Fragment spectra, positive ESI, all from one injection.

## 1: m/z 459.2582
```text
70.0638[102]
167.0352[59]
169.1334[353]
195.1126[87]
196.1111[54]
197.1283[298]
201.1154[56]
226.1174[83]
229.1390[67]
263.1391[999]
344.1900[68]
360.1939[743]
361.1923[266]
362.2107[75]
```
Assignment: Ion C24H35N4O5+, likely [M+H]+ of C24H34N4O5; structure open. Likely class: Polypeptides. Estimated probability 0.94. Eluted at 2.5 min.
Peak formulas, by exact mass: 361.1923: C23H25N2O2+ (loss of CH10N2O3) | 360.1939: C19H26N3O4+ (loss of C5H9NO) | 263.1391: C14H19N2O3+ | 226.1174: C10H16N3O3+ | 197.1283: C10H17N2O2+ | 196.1111: C14H14N+ | 195.1126: C10H15N2O2+ | 169.1334: C9H17N2O+ | 70.0638: C4H8N+
Ranked candidates for C24H34N4O5 [M+H]+: 0.23 CC(C)C(N)C(=O)N1CCCC1C(=O)N1CCCC1C(=O)NC(Cc1ccccc1)C(=O)O (in silico) | 0.77 something else

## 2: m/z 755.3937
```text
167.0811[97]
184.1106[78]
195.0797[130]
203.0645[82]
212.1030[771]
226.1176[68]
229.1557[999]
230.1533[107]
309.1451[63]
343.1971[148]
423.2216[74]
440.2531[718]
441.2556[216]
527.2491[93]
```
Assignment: Ion C33H55N8O12+, likely [M+H]+ of C33H54N8O12; structure open. Estimated probability 0.96. Eluted at 2.5 min.
Peak formulas, by exact mass: 230.1533: C15H20NO+ | 229.1557: C11H21N2O3+ | 226.1176: C10H16N3O3+ | 212.1030: C9H14N3O3+ | 195.0797: C14H11O+ | 184.1106: C13H14N+ | 167.0811: C8H11N2O2+

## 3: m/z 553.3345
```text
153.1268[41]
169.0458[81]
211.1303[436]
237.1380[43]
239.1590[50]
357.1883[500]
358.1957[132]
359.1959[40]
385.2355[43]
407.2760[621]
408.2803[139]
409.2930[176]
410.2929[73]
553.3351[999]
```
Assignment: Ion C28H50NaO9+, likely [M+Na]+ of C28H50O9; structure open. Likely class: Fatty Acyls. Estimated probability 0.94. Eluted at 5.6 min.
Peak formulas, by exact mass: 553.3351: C28H50NaO9+ precursor | 407.2760: C22H40NaO5+ | 239.1590: C12H24NaO3+ | 169.0458: C6H10NaO4+
Ranked candidates for C28H50O9 [M+Na]+: 0.12 CCCCCCC=CCC(CC(=O)OC(CCCCCCC)CC(=O)O)OC1OC(C)C(O)C(O)C1O | 0.11 CCCCCCCC=CC(CC(=O)O)OC(=O)CC(CCCCCCC)OC1OC(C)C(O)C(O)C1O (in silico) | 0.77 something else

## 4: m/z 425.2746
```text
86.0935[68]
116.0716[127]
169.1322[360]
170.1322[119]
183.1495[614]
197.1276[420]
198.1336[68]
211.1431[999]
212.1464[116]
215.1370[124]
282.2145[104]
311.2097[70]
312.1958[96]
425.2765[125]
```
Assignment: Ion C21H37N4O5+, likely [M+H]+ of C21H36N4O5; structure open. Estimated probability 0.97. Eluted at 2.5 min.
Peak formulas, by exact mass: 425.2765: C21H37N4O5+ precursor | 312.1958: C20H26NO2+ | 282.2145: C15H28N3O2+ | 215.1370: C10H19N2O3+ | 211.1431: C11H19N2O2+ | 197.1276: C10H17N2O2+ | 183.1495: C10H19N2O+ | 169.1322: C9H17N2O+ | 116.0716: C5H10NO2+
Ranked candidates for C21H36N4O5 [M+H]+: 0.14 CC(C)CC(N)C(=O)N1CCCC1C(=O)NC(C(=O)N1CCCC1C(=O)O)C(C)C (in silico) | 0.04 CCC(C)C(N)C(=O)N1CCCC1C(=O)NC(C(=O)N1CCCC1C(=O)O)C(C)C (in silico) | 0.82 something else

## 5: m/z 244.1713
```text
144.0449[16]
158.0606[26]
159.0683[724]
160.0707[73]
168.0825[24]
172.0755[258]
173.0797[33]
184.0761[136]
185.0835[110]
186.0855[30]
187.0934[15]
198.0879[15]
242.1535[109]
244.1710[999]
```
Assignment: C16H21NO, seen as [M+H]+; assigned to HHQ, CCCCCCCc1cc(=O)c2ccccc2[nH]1. Likely class: Quinolines and derivatives. Estimated probability 0.96. Eluted at 3.9 min.
Peak formulas, by exact mass: 244.1710: C16H22NO+ precursor | 172.0755: C11H10NO+ (piece *CCc1cc(=O)c2ccccc2[nH]1)
Ranked candidates for C16H21NO [M+H]+: 0.96 HHQ, CCCCCCCc1cc(=O)c2ccccc2[nH]1 | 0.04 something else

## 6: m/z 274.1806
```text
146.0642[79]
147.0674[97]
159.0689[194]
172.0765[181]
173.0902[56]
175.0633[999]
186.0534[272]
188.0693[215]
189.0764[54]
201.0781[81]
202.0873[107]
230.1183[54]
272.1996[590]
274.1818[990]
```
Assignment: Ion C17H24NO2+, likely [M+H]+ of C17H23NO2; structure open. Likely class: Quinolines and derivatives. Estimated probability 0.96. Eluted at 4.7 min.
Peak formulas, by exact mass: 274.1818: C17H24NO2+ precursor | 230.1183: C14H16NO2+ (loss of C3H8) | 202.0873: C12H12NO2+ (loss of C5H12) | 188.0693: C11H10NO2+ (loss of C6H14) | 172.0765: C11H10NO+
Ranked candidates for C17H23NO2 [M+H]+: 0.11 1-hydroxy-2-octylquinolin-4-one, CCCCCCCCc1cc(=O)c2ccccc2n1O | 0.11 3-hydroxy-2-octyl-1H-quinolin-4-one, CCCCCCCCc1nc2ccccc2c(O)c1O (in silico) | 0.07 2-heptyl-1-methoxy-4(1H)-quinolinone, CCCCCCCc1cc(=O)c2ccccc2n1OC | 0.03 CCCCCCCc1[nH]c2ccccc2c(=O)c1OC (in silico) | 0.68 something else

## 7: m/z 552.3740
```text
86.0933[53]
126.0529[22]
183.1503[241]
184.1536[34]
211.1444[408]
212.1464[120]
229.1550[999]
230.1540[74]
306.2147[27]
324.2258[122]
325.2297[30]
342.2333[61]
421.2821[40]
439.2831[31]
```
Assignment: Ion C28H50N5O6+, likely [M+H]+ of C28H49N5O6; structure open. Estimated probability 0.96. Eluted at 3.0 min.
Peak formulas, by exact mass: 342.2333: C12H32N5O6+ | 230.1540: C15H20NO+ | 229.1550: C11H21N2O3+ | 211.1444: C11H19N2O2+ | 183.1503: C10H19N2O+
Ranked candidates for C28H49N5O6 [M+H]+: 0.33 CC(C)CC(N)C(=O)N1CCCC1C(=O)NC(CC(C)C)C(=O)N1CCCC1C(=O)NC(CC(C)C)C(=O)O | 0.10 CCC(C)C(N)C(=O)N1CCCC1C(=O)NC(C(=O)N1CCCC1C(=O)NC(C(=O)O)C(C)CC)C(C)CC (in silico) | 0.57 something else

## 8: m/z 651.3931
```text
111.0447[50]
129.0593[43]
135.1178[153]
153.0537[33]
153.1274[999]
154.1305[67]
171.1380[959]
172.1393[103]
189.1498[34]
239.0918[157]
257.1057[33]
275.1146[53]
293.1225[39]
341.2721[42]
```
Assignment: Composition C32H59O13+; not identified further. Estimated probability 1.00. Eluted at 4.9 min.
Peak formulas, by exact mass: 341.2721: C20H37O4+ | 275.1146: C12H19O7+ | 239.0918: C12H15O5+ | 171.1380: C10H19O2+ | 153.1274: C10H17O+ | 135.1178: C10H15+ | 111.0447: C6H7O2+

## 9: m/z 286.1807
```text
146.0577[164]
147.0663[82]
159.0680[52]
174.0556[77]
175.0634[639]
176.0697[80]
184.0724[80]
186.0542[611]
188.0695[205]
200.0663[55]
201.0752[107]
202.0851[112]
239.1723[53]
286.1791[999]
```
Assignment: Ion C18H24NO2+, likely [M+H]+ of C18H23NO2; structure open. Likely class: Quinolines and derivatives. Estimated probability 0.92. Eluted at 6.0 min.
Peak formulas, by exact mass: 286.1791: C18H24NO2+ precursor | 202.0851: C12H12NO2+ (loss of C6H12) | 188.0695: C11H10NO2+ (loss of C7H14) | 186.0542: C11H8NO2+ | 176.0697: C10H10NO2+ | 174.0556: C10H8NO2+
Ranked candidates for C18H23NO2 [M+H]+: 0.30 1-hydroxy-2-(non-1-en-1-yl)quinolin-4-one, CCCCCCCC=Cc1cc(=O)c2ccccc2n1O | 0.12 CCCCCCCC=Cc1[nH]c2ccccc2c(=O)c1O (in silico) | 0.58 something else

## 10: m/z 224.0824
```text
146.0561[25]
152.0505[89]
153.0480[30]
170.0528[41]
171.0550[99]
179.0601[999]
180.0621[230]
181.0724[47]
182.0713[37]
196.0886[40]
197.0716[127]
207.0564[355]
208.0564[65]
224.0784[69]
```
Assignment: C13H9N3O, seen as [M+H]+; assigned to phenazine-1-carboxamide, NC(=O)c1cccc2nc3ccccc3nc12. Estimated probability 0.93. Eluted at 3.1 min.
Peak formulas, by exact mass: 207.0564: C13H7N2O+ (loss of NH3) | 197.0716: C12H9N2O+ (loss of HCN) | 196.0886: C12H10N3+ (loss of CO) | 179.0601: C12H7N2+ (loss of CH3NO) | 171.0550: C10H7N2O+ (loss of C3H3N) | 152.0505: C11H6N+ (loss of C2H4N2O)
Ranked candidates for C13H9N3O [M+H]+: 0.93 phenazine-1-carboxamide, NC(=O)c1cccc2nc3ccccc3nc12 | 0.07 something else

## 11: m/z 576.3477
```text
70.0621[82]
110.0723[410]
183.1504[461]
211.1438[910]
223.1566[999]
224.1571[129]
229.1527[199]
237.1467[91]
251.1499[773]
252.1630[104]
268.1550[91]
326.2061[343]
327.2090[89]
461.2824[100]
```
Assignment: Ion C28H46N7O6+, likely [M+H]+ of C28H45N7O6; structure open. Likely class: Polypeptides. Estimated probability 0.94. Eluted at 2.8 min.
Peak formulas, by exact mass: 461.2824: C23H37N6O4+ | 229.1527: C11H21N2O3+ | 211.1438: C11H19N2O2+ | 183.1504: C10H19N2O+ | 110.0723: C5H8N3+
Ranked candidates for C28H45N7O6 [M+H]+: 0.13 CC(C)CC(NC(=O)C1CCCN1C(=O)C(CC(C)C)NC(=O)C(N)Cc1cnc[nH]1)C(=O)N1CCCC1C(=O)O | 0.04 CCC(C)C(NC(=O)C1CCCN1C(=O)C(NC(=O)C(N)Cc1cnc[nH]1)C(C)CC)C(=O)N1CCCC1C(=O)O (in silico) | 0.03 CCC(C)C(NC(=O)C(N)Cc1cnc[nH]1)C(=O)N1CCCC1C(=O)NC(CC(C)C)C(=O)N1CCCC1C(=O)O (in silico) | 0.80 something else

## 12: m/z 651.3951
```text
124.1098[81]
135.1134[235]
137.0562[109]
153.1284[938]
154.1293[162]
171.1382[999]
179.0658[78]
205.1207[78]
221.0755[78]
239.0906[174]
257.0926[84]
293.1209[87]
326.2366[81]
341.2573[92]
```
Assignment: Ion C32H59O13+, likely [M+H]+ of C32H58O13; structure open. Likely class: Fatty Acyls. Estimated probability 0.94. Eluted at 5.3 min.
Peak formulas, by exact mass: 293.1209: C12H21O8+ | 239.0906: C12H15O5+ | 205.1207: C13H17O2+ | 171.1382: C10H19O2+ | 153.1284: C10H17O+
Ranked candidates for C32H58O13 [M+H]+: 0.49 Rha-Rha-C10-C10, CCCCCCCC(CC(=O)O)OC(=O)CC(CCCCCCC)OC1OC(C)C(O)C(O)C1OC1OC(C)C(O)C(O)C1O | 0.10 CCCCCCCC(CC(=O)O)OC(=O)CC(CCCCCCC)OC1OC(C)C(O)C(OC2OC(C)C(O)C(O)C2O)C1O | 0.41 something else

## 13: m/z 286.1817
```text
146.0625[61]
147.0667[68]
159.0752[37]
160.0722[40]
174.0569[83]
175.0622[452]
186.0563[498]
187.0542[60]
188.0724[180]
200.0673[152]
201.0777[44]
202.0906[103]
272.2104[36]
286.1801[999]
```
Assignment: Ion C18H24NO2+, likely [M+H]+ of C18H23NO2; structure open. Likely class: Quinolines and derivatives. Estimated probability 0.95. Eluted at 6.4 min.
Peak formulas, by exact mass: 286.1801: C18H24NO2+ precursor | 188.0724: C11H10NO2+ (loss of C7H14) | 186.0563: C11H8NO2+ | 174.0569: C10H8NO2+
Ranked candidates for C18H23NO2 [M+H]+: 0.31 1-hydroxy-2-(non-1-en-1-yl)quinolin-4-one, CCCCCCCC=Cc1cc(=O)c2ccccc2n1O | 0.09 CCCCCCCC=Cc1[nH]c2ccccc2c(=O)c1O (in silico) | 0.60 something else

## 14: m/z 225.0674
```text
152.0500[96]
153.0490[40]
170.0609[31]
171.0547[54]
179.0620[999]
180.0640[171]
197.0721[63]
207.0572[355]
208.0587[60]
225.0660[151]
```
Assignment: C13H8N2O2, seen as [M+H]+; assigned to phenazine-1-carboxylic acid, O=C(O)c1cccc2nc3ccccc3nc12. Likely class: Diazanaphthalenes. Estimated probability 0.96. Eluted at 3.4 min.
Peak formulas, by exact mass: 225.0660: C13H9N2O2+ precursor | 207.0572: C13H7N2O+ (loss of H2O) | 197.0721: C12H9N2O+ (loss of CO) | 179.0620: C12H7N2+ (loss of CH2O2) | 171.0547: C10H7N2O+ (loss of C3H2O) | 152.0500: C11H6N+ (loss of C2H3NO2)
Ranked candidates for C13H8N2O2 [M+H]+: 0.96 phenazine-1-carboxylic acid, O=C(O)c1cccc2nc3ccccc3nc12 | 0.04 something else

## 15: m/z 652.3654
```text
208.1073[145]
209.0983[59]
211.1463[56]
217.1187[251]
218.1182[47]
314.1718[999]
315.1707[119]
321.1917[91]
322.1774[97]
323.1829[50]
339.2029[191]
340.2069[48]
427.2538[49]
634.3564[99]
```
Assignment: Ion C30H50N7O9+, likely [M+H]+ of C30H49N7O9; structure open. Estimated probability 0.95. Eluted at 2.1 min.
Peak formulas, by exact mass: 634.3564: C30H48N7O8+ (loss of H2O) | 218.1182: C13H16NO2+ | 208.1073: C10H14N3O2+
Ranked candidates for C30H49N7O9 [M+H]+: 0.16 CC(C)CC(NC(=O)C1CCCN1C(=O)C(N)CCC(N)=O)C(=O)N1CCCC1C(=O)N1CCCC1C(=O)NC(C(=O)O)C(C)O (in silico) | 0.84 something else

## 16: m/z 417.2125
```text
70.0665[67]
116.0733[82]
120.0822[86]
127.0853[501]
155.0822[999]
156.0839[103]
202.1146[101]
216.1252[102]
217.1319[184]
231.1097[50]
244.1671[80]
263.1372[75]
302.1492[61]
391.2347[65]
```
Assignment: Ion C21H29N4O5+, likely [M+H]+ of C21H28N4O5; structure open. Estimated probability 0.92. Eluted at 2.4 min.
Peak formulas, by exact mass: 302.1492: C16H20N3O3+ | 231.1097: C8H15N4O4+ | 155.0822: C7H11N2O2+ | 127.0853: C6H11N2O+ | 120.0822: C8H10N+ | 70.0665: C4H8N+
Ranked candidates for C21H28N4O5 [M+H]+: 0.34 NC(Cc1ccccc1)C(=O)N1CCCC1C(=O)NCC(=O)N1CCCC1C(=O)O | 0.12 NCC(=O)N1CCCC1C(=O)NC(Cc1ccccc1)C(=O)N1CCCC1C(=O)O (in silico) | 0.54 something else

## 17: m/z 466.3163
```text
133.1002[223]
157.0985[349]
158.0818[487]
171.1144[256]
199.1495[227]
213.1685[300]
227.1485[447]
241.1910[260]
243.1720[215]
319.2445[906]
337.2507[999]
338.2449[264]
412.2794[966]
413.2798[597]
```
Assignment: Composition C26H44NO6+; not identified further. Likely class: Steroids and steroid derivatives. Estimated probability 0.98. Eluted at 3.6 min.
Peak formulas, by exact mass: 337.2507: C24H33O+ | 243.1720: C17H23O+ | 199.1495: C15H19+ | 158.0818: C7H12NO3+ | 133.1002: C10H13+

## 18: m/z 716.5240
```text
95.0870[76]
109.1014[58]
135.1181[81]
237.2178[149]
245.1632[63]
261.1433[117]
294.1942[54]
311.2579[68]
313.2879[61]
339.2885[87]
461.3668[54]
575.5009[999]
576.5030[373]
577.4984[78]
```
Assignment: Composition C39H75NO8P+; not identified further. Likely class: Glycerophospholipids. Estimated probability 0.98. Eluted at 6.4 min.
Peak formulas, by exact mass: 575.5009: C37H67O4+ | 461.3668: C29H49O4+ | 339.2885: C21H39O3+ | 313.2879: C23H37+ | 311.2579: C19H35O3+ | 135.1181: C10H15+ | 109.1014: C8H13+ | 95.0870: C7H11+

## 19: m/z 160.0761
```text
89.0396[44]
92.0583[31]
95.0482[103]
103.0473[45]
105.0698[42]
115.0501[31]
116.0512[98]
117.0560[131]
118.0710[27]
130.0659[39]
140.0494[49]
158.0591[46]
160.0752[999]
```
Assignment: Ion C10H10NO+, likely [M+H]+ of C10H9NO; structure open. Likely class: Quinolines and derivatives. Estimated probability 0.91. Eluted at 2.1 min.
Peak formulas, by exact mass: 160.0752: C10H10NO+ precursor | 130.0659: C9H8N+ (loss of CH2O) | 116.0512: C8H6N+ (loss of C2H4O) | 105.0698: C8H9+ (loss of C2HNO) | 95.0482: C6H7O+ (loss of C4H3N) | 89.0396: C7H5+ (loss of C3H5NO)
Ranked candidates for C10H9NO [M+H]+: 0.30 tiliquinol, Cc1ccc(O)c2ncccc12 | 0.05 Hydroxymethylquinoline, Cc1cc(O)c2ccccc2n1 | 0.04 8-Hydroxyquinaldine, Cc1ccc2cccc(O)c2n1 | 0.03 8-methyl-1H-quinolin-4-one, Cc1cccc2c(=O)cc[nH]c12 | 0.58 something else

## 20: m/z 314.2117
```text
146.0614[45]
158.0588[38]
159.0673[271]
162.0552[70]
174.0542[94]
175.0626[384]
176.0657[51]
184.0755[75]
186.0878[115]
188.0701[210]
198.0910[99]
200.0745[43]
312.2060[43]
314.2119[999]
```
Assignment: Ion C20H28NO2+, likely [M+H]+ of C20H27NO2; structure open. Likely class: Quinolines and derivatives. Estimated probability 0.91. Eluted at 5.2 min.
Peak formulas, by exact mass: 198.0910: C13H12NO+ | 188.0701: C11H10NO2+ | 184.0755: C12H10NO+ | 174.0542: C10H8NO2+ | 162.0552: C9H8NO2+ | 158.0588: C10H8NO+ | 146.0614: C9H8NO+
Ranked candidates for C20H27NO2 [M+H]+: 0.21 1-hydroxy-2-[(Z)-undec-4-enyl]quinolin-4-one, CCCCCCC=CCCCc1cc(=O)c2ccccc2n1O | 0.03 CCCCCCC=CCCCc1[nH]c2ccccc2c(=O)c1O (in silico) | 0.76 something else

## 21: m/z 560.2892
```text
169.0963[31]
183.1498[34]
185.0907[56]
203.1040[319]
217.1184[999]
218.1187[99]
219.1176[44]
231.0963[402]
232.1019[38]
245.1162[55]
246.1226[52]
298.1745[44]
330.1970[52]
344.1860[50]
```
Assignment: Ion C24H42N5O10+, likely [M+H]+ of C24H41N5O10; structure open. Estimated probability 0.90. Eluted at 2.1 min.
Peak formulas, by exact mass: 330.1970: C10H28N5O7+ | 246.1226: C13H16N3O2+ | 245.1162: C15H17O3+ | 231.0963: C9H15N2O5+ | 219.1176: C17H15+ | 218.1187: C13H16NO2+ | 217.1184: C9H17N2O4+ | 203.1040: C8H15N2O4+
Ranked candidates for C24H41N5O10 [M+H]+: 0.10 CCC(C)C(NC(=O)C(CCC(=O)O)NC(=O)C(N)C(C)O)C(=O)N1CCCC1C(=O)NC(C(=O)O)C(C)O (in silico) | 0.05 CC(C)CC(NC(=O)C(CCC(=O)O)NC(=O)C(N)C(C)O)C(=O)N1CCCC1C(=O)NC(C(=O)O)C(C)O (in silico) | 0.85 something else

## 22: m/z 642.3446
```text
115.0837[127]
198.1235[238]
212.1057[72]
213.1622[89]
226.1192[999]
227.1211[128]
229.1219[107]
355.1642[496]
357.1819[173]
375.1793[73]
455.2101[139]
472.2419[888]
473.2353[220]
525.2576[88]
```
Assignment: Ion C28H48N7O10+, likely [M+H]+ of C28H47N7O10; structure open. Estimated probability 0.90. Eluted at 2.4 min.
Peak formulas, by exact mass: 525.2576: C24H37N4O9+ | 355.1642: C15H23N4O6+ | 226.1192: C10H16N3O3+ | 212.1057: C14H14NO+ | 198.1235: C9H16N3O2+

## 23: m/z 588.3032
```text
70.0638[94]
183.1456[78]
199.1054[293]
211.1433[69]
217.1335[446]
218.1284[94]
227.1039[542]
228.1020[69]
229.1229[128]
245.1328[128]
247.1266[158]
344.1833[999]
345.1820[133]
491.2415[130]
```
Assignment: Ion C29H42N5O8+, likely [M+H]+ of C29H41N5O8; structure open. Likely class: Polypeptides. Estimated probability 0.94. Eluted at 2.7 min.
Peak formulas, by exact mass: 491.2415: C25H35N2O8+ (loss of C4H7N3) | 247.1266: C10H19N2O5+ | 245.1328: C19H17+ | 229.1229: C15H17O2+ | 228.1020: C14H14NO2+ | 218.1284: C12H16N3O+ | 217.1335: C13H17N2O+ | 211.1433: C11H19N2O2+ | 70.0638: C4H8N+
Ranked candidates for C29H41N5O8 [M+H]+: 0.18 CC(C)C(NC(=O)C(CCC(=O)O)NC(=O)C1CCCN1C(=O)C(Cc1ccccc1)NC(=O)C1CCCN1)C(=O)O (in silico) | 0.03 CC(C)C(NC(=O)C(CCC(=O)O)NC(=O)C1CCCN1C(=O)C1CCCN1C(=O)C(N)Cc1ccccc1)C(=O)O (in silico) | 0.79 something else

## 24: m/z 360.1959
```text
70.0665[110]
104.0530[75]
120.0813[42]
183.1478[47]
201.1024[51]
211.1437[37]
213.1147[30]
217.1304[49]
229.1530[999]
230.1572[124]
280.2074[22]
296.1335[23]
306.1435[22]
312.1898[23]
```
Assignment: Composition C19H26N3O4+; not identified further. Possibly formed in the source. Estimated probability 0.94. Eluted at 2.4 min.
Peak formulas, by exact mass: 229.1530: C11H21N2O3+ | 201.1024: C12H13N2O+ | 183.1478: C10H19N2O+ | 120.0813: C8H10N+ | 70.0665: C4H8N+

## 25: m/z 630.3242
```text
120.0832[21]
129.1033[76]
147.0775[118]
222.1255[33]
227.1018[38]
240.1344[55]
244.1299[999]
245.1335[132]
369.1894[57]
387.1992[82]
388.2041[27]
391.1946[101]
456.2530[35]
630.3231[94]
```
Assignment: Ion C30H44N7O8+, likely [M+H]+ of C30H43N7O8; structure open. Estimated probability 0.97. Eluted at 2.2 min.
Peak formulas, by exact mass: 630.3231: C30H44N7O8+ precursor | 240.1344: C11H18N3O3+ | 147.0775: C5H11N2O3+ | 129.1033: C6H13N2O+
Ranked candidates for C30H43N7O8 [M+H]+: 0.23 NCCCCC(NC(=O)C1CCC(=O)N1)C(=O)NC(Cc1ccccc1)C(=O)N1CCCC1C(=O)NC(CCC(N)=O)C(=O)O (in silico) | 0.77 something else

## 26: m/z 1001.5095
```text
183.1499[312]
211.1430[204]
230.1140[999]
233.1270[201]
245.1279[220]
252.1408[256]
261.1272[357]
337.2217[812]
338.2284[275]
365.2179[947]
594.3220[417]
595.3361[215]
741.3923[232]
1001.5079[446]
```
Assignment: Ion C50H69N10O12+, likely [M+H]+ of C50H68N10O12; structure open. Estimated probability 0.96. Eluted at 2.9 min.
Peak formulas, by exact mass: 1001.5079: C50H69N10O12+ precursor | 183.1499: C10H19N2O+
Ranked candidates for C50H68N10O12 [M+H]+: 0.48 CCC(C)C(NC(=O)C1CCCN1C(=O)CNC(=O)C1CCCN1C(=O)C(Cc1ccccc1)NC(=O)C1CCCN1C(=O)C(N)Cc1ccc(O)cc1)C(=O)N1CCCC1C(=O)NC(CC(N)=O)C(=O)O | 0.52 something else

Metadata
Organism or sample type: Pseudomonas aeruginosa
MS platform: microTOF LC
Preparation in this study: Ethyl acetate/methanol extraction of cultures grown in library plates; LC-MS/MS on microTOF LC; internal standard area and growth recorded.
Run details: extract: ethyl acetate/methanol; genotype: transposon insertion mutant from library; strain: PA14
Title: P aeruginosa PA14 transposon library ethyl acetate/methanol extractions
